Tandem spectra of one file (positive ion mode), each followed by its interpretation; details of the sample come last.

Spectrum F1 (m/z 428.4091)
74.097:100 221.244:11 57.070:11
Composition C26H54NO3+; not identified further. Observed at 6.3 min.
Peak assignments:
  57.070 C4H9+

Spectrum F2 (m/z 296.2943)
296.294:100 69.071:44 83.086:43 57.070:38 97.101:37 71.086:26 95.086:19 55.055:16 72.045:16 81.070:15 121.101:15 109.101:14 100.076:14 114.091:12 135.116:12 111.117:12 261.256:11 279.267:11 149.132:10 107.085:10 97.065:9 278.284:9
Composition C19H38NO+; not identified further. Observed at 6.1 min.
Peak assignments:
  55.055 C4H7+
  57.070 C4H9+
  69.071 C5H9+
  71.086 C5H11+
  72.045 C3H6NO+
  81.070 C6H9+
  83.086 C6H11+
  95.086 C7H11+
  97.065 C6H9O+
  97.101 C7H13+
  100.076 C5H10NO+
  107.085 C8H11+
  109.101 C8H13+
  111.117 C8H15+
  114.091 C6H12NO+
  121.101 C9H13+
  135.116 C10H15+
  149.132 C11H17+
  278.284 C19H36N+ (loss of H2O)
  296.294 C19H38NO+ (precursor)

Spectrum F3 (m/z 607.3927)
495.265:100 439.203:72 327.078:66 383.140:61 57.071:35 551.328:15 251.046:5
C38H56O4P+; most likely C38H55O4P as [M+H]+. No structure assigned. Observed at 6.2 min.
Candidates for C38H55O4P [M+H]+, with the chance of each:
  CC(C)(C)c1ccc(OP(=O)(Oc2ccc(C(C)(C)C)cc2C(C)(C)C)Oc2ccc(C(C)(C)C)cc2C(C)(C)C)cc1 (in silico): 0.15
  (2-tert-butylphenyl) bis(2,4-ditert-butylphenyl) phosphate, CC(C)(C)c1ccc(OP(=O)(Oc2ccccc2C(C)(C)C)Oc2ccc(C(C)(C)C)cc2C(C)(C)C)c(C(C)(C)C)c1: 0.14
  none of these: 0.71
Peak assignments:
  57.071 C4H9+
  251.046 C12H12O4P+
  327.078 C18H16O4P+
  383.140 C22H24O4P+
  439.203 C26H32O4P+
  495.265 C30H40O4P+
  551.328 C34H48O4P+ (loss of C4H8)

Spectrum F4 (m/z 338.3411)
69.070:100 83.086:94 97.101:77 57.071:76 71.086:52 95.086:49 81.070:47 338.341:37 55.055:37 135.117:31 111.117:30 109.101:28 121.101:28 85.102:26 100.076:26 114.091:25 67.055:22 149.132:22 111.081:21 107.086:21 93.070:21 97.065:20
Composition C22H44NO+; not identified further. Class: Fatty Acyls. May be an in-source fragment. Observed at 6.3 min.
Peak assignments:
  55.055 C4H7+
  57.071 C4H9+
  67.055 C5H7+
  69.070 C5H9+
  71.086 C5H11+
  81.070 C6H9+
  83.086 C6H11+
  85.102 C6H13+
  93.070 C7H9+
  95.086 C7H11+
  97.065 C6H9O+
  97.101 C7H13+
  100.076 C5H10NO+
  107.086 C8H11+
  109.101 C8H13+
  111.081 C7H11O+
  111.117 C8H15+
  114.091 C6H12NO+
  121.101 C9H13+
  135.117 C10H15+
  149.132 C11H17+
  338.341 C22H44NO+ (precursor)

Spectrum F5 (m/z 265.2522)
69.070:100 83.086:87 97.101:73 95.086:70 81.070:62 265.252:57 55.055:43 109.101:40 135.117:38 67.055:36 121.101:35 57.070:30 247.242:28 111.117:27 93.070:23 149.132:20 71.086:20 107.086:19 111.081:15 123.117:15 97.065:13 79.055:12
C18H33O+; most likely C18H34O2 as [M+H-H2O]+. No structure assigned. Class: Fatty Acyls. Observed at 5.9 min.
Peak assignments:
  55.055 C4H7+
  57.070 C4H9+
  67.055 C5H7+
  69.070 C5H9+
  71.086 C5H11+
  79.055 C6H7+
  81.070 C6H9+
  83.086 C6H11+
  93.070 C7H9+
  95.086 C7H11+
  97.065 C6H9O+
  97.101 C7H13+
  107.086 C8H11+
  109.101 C8H13+
  111.081 C7H11O+
  111.117 C8H15+
  121.101 C9H13+
  123.117 C9H15+
  135.117 C10H15+
  149.132 C11H17+
  247.242 C18H31+ (loss of H2O)
  265.252 C18H33O+ (precursor)

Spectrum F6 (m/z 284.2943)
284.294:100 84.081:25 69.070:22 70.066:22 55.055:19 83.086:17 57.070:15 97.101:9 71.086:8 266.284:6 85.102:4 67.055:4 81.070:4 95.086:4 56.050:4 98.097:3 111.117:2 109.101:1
C18H38NO+; most likely C18H37NO as [M+H]+. No structure assigned. Observed at 6.4 min.
Candidates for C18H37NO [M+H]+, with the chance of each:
  N-octadecylidenehydroxylamine, CCCCCCCCCCCCCCCCCC=NO: 0.18
  none of these: 0.82
Peak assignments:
  55.055 C4H7+
  56.050 C3H6N+
  57.070 C4H9+
  67.055 C5H7+
  69.070 C5H9+
  70.066 C4H8N+
  71.086 C5H11+
  81.070 C6H9+
  83.086 C6H11+
  84.081 C5H10N+
  85.102 C6H13+
  95.086 C7H11+
  97.101 C7H13+
  98.097 C6H12N+
  109.101 C8H13+
  111.117 C8H15+
  266.284 C18H36N+ (loss of H2O)
  284.294 C18H38NO+ (precursor)

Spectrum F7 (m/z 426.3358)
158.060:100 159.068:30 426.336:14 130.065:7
Composition C28H44NO2+; not identified further. Observed at 6.2 min.
Peak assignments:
  130.065 C9H8N+
  158.060 C10H8NO+
  159.068 C10H9NO+•
  426.336 C28H44NO2+ (precursor)

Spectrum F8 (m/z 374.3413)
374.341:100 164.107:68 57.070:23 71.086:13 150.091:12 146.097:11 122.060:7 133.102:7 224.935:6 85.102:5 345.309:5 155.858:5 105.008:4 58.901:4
C25H44NO+; most likely C25H43NO as [M+H]+. No structure assigned. Observed at 6.5 min.
Peak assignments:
  57.070 C4H9+
  71.086 C5H11+
  85.102 C6H13+
  122.060 C7H8NO+
  133.102 C10H13+
  146.097 C10H12N+
  150.091 C9H12NO+
  164.107 C10H14NO+
  374.341 C25H44NO+ (precursor)

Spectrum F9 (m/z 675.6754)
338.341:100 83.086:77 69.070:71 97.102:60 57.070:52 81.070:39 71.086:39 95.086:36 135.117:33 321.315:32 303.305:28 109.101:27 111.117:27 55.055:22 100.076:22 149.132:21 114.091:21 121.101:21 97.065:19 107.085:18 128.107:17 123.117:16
Composition C44H87N2O2+; not identified further. Class: Fatty Acyls. Observed at 6.4 min.
Peak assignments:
  55.055 C4H7+
  57.070 C4H9+
  69.070 C5H9+
  71.086 C5H11+
  81.070 C6H9+
  83.086 C6H11+
  95.086 C7H11+
  97.065 C6H9O+
  97.102 C7H13+
  100.076 C5H10NO+
  107.085 C8H11+
  109.101 C8H13+
  111.117 C8H15+
  114.091 C6H12NO+
  121.101 C9H13+
  123.117 C9H15+
  128.107 C7H14NO+
  135.117 C10H15+
  149.132 C11H17+
  303.305 C22H39+
  321.315 C22H41O+
  338.341 C22H44NO+

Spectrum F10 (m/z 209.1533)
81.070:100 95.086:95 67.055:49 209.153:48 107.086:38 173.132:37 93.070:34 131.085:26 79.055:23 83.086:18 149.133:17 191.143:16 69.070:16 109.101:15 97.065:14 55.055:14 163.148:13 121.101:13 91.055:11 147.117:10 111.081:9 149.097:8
Composition C13H21O2+; not identified further. Observed at 6.1 min.
Peak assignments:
  55.055 C4H7+
  67.055 C5H7+
  69.070 C5H9+
  79.055 C6H7+
  81.070 C6H9+
  83.086 C6H11+
  91.055 C7H7+
  93.070 C7H9+
  95.086 C7H11+
  97.065 C6H9O+
  107.086 C8H11+
  109.101 C8H13+
  111.081 C7H11O+ (loss of C6H10O)
  121.101 C9H13+ (loss of C4H8O2)
  131.085 C10H11+ (loss of C3H10O2)
  147.117 C11H15+ (loss of C2H6O2)
  149.097 C10H13O+ (loss of C3H8O)
  149.133 C11H17+ (loss of C2H4O2)
  163.148 C12H19+ (loss of CH2O2)
  173.132 C13H17+ (loss of 2 H2O)
  191.143 C13H19O+ (loss of H2O)
  209.153 C13H21O2+ (precursor)

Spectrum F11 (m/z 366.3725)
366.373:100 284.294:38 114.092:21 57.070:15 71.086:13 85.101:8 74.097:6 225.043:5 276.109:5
Composition C24H48NO+; not identified further. Class: Carboxylic acids and derivatives. Observed at 6.6 min.
Candidates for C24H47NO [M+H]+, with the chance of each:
  CCCCCCCCCCCCCCCCCCNC(=O)C1CCCC1 (in silico): 0.20
  none of these: 0.80
Peak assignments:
  57.070 C4H9+
  71.086 C5H11+
  74.097 C4H12N+
  85.101 C6H13+
  114.092 C6H12NO+
  284.294 C18H38NO+ (loss of C6H10)
  366.373 C24H48NO+ (precursor)

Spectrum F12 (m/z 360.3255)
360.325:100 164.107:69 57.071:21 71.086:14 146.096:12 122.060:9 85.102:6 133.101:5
Composition C24H42NO+; not identified further. Observed at 6.3 min.
Peak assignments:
  57.071 C4H9+
  71.086 C5H11+
  85.102 C6H13+
  122.060 C7H8NO+
  133.101 C10H13+
  146.096 C10H12N+
  164.107 C10H14NO+
  360.325 C24H42NO+ (precursor)

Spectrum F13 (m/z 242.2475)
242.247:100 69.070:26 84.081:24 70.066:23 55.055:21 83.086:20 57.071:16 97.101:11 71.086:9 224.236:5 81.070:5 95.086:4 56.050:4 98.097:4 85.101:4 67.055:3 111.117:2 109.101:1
C15H32NO+; most likely C15H31NO as [M+H]+. No structure assigned. Observed at 6.0 min.
Peak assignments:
  55.055 C4H7+
  56.050 C3H6N+
  57.071 C4H9+
  67.055 C5H7+
  69.070 C5H9+
  70.066 C4H8N+
  71.086 C5H11+
  81.070 C6H9+
  83.086 C6H11+
  84.081 C5H10N+
  85.101 C6H13+
  95.086 C7H11+
  97.101 C7H13+
  98.097 C6H12N+
  109.101 C8H13+
  111.117 C8H15+
  242.247 C15H32NO+ (precursor)

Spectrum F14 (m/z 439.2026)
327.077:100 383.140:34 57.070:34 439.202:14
C26H32O4P+; most likely C26H31O4P as [M+H]+. No structure assigned. Observed at 6.2 min.
Candidates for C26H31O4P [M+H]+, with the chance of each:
  bis(4-tert-butylphenyl) phenyl phosphate, CC(C)(C)c1ccc(OP(=O)(Oc2ccccc2)Oc2ccc(C(C)(C)C)cc2)cc1: 0.16
  bis(2-tert-butylphenyl) phenyl phosphate, CC(C)(C)c1ccccc1OP(=O)(Oc1ccccc1)Oc1ccccc1C(C)(C)C: 0.15
  (2,4-ditert-butylphenyl) diphenyl phosphate, CC(C)(C)c1ccc(OP(=O)(Oc2ccccc2)Oc2ccccc2)c(C(C)(C)C)c1: 0.05
  bis(3-tert-butylphenyl) phenyl phosphate, CC(C)(C)c1cccc(OP(=O)(Oc2ccccc2)Oc2cccc(C(C)(C)C)c2)c1: 0.03
  none of these: 0.61
Peak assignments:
  57.070 C4H9+
  327.077 C18H16O4P+
  383.140 C22H24O4P+ (loss of C4H8)
  439.202 C26H32O4P+ (precursor)

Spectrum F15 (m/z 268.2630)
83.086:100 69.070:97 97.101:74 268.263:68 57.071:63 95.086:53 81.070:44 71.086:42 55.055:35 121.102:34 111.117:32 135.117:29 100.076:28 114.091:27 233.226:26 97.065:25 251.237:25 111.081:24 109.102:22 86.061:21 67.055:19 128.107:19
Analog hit: FA 18:1 amide | [M+H]+ | delta -14.0157 | -CH2. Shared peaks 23, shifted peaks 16. Formula C17H33NO, [M+H]+. Probably one CH2 fewer (demethylated form or lower homolog); the site is not known. Observed at 5.8 min.
Peak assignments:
  55.055 C4H7+
  57.071 C4H9+
  67.055 C5H7+
  69.070 C5H9+
  71.086 C5H11+
  81.070 C6H9+
  83.086 C6H11+
  86.061 C4H8NO+
  95.086 C7H11+
  97.065 C6H9O+
  97.101 C7H13+
  100.076 C5H10NO+
  109.102 C8H13+
  111.081 C7H11O+
  111.117 C8H15+
  114.091 C6H12NO+
  121.102 C9H13+
  128.107 C7H14NO+
  135.117 C10H15+
  233.226 C17H29+ (loss of H2O + NH3)
  251.237 C17H31O+ (loss of NH3)
  268.263 C17H34NO+ (precursor)

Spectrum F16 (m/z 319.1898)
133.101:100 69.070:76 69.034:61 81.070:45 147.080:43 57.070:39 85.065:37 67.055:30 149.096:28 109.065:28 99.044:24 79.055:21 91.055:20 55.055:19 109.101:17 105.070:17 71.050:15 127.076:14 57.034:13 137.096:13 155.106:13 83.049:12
C19H27O4+; most likely C19H26O4 as [M+H]+. No structure assigned. Observed at 6.1 min.
Peak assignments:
  55.055 C4H7+
  57.034 C3H5O+
  57.070 C4H9+
  67.055 C5H7+
  69.034 C4H5O+
  69.070 C5H9+
  71.050 C4H7O+
  79.055 C6H7+
  81.070 C6H9+
  83.049 C5H7O+
  85.065 C5H9O+
  91.055 C7H7+
  99.044 C5H7O2+
  105.070 C8H9+
  109.065 C7H9O+
  109.101 C8H13+
  127.076 C7H11O2+
  133.101 C10H13+
  137.096 C9H13O+
  147.080 C10H11O+
  149.096 C10H13O+
  155.106 C9H15O2+

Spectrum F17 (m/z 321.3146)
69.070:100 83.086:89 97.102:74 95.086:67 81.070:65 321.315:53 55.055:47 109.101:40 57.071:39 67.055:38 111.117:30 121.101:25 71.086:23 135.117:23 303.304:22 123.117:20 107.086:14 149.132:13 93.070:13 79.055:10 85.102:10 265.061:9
Composition C22H41O+; not identified further. Class: Fatty Acyls. May be an in-source fragment. Observed at 6.4 min.
Peak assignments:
  55.055 C4H7+
  57.071 C4H9+
  67.055 C5H7+
  69.070 C5H9+
  71.086 C5H11+
  79.055 C6H7+
  81.070 C6H9+
  83.086 C6H11+
  85.102 C6H13+
  93.070 C7H9+
  95.086 C7H11+
  97.102 C7H13+
  107.086 C8H11+
  109.101 C8H13+
  111.117 C8H15+
  121.101 C9H13+
  123.117 C9H15+
  135.117 C10H15+
  149.132 C11H17+
  303.304 C22H39+ (loss of H2O)
  321.315 C22H41O+ (precursor)

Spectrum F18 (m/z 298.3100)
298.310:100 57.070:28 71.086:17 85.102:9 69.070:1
Composition C19H40NO+; not identified further. Observed at 6.3 min.
Peak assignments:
  57.070 C4H9+
  69.070 C5H9+
  71.086 C5H11+
  85.102 C6H13+
  298.310 C19H40NO+ (precursor)

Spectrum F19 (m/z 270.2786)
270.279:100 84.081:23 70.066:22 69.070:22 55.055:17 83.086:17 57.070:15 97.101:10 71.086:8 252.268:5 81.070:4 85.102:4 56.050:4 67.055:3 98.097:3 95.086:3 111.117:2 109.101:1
Composition C17H36NO+; not identified further. Observed at 6.3 min.
Peak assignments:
  55.055 C4H7+
  56.050 C3H6N+
  57.070 C4H9+
  67.055 C5H7+
  69.070 C5H9+
  70.066 C4H8N+
  71.086 C5H11+
  81.070 C6H9+
  83.086 C6H11+
  84.081 C5H10N+
  85.102 C6H13+
  95.086 C7H11+
  97.101 C7H13+
  98.097 C6H12N+
  109.101 C8H13+
  111.117 C8H15+
  252.268 C17H34N+ (loss of H2O)
  270.279 C17H36NO+ (precursor)

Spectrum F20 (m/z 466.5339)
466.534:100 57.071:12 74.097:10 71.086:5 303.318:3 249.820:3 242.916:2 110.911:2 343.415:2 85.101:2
Composition C32H68N+; not identified further. Class: Organonitrogen compounds. Observed at 6.0 min.
Peak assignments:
  57.071 C4H9+
  71.086 C5H11+
  74.097 C4H12N+
  85.101 C6H13+
  466.534 C32H68N+ (precursor)

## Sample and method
Organisms in the study include: Pseudomonas fluorescens CHA0, Pseudomonas donghuensis, Pseudomonas chlororaphis
Instrument: Q Exactive HF
Preparation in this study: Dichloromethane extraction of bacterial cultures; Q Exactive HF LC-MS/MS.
Extract: dichloromethane
Dataset: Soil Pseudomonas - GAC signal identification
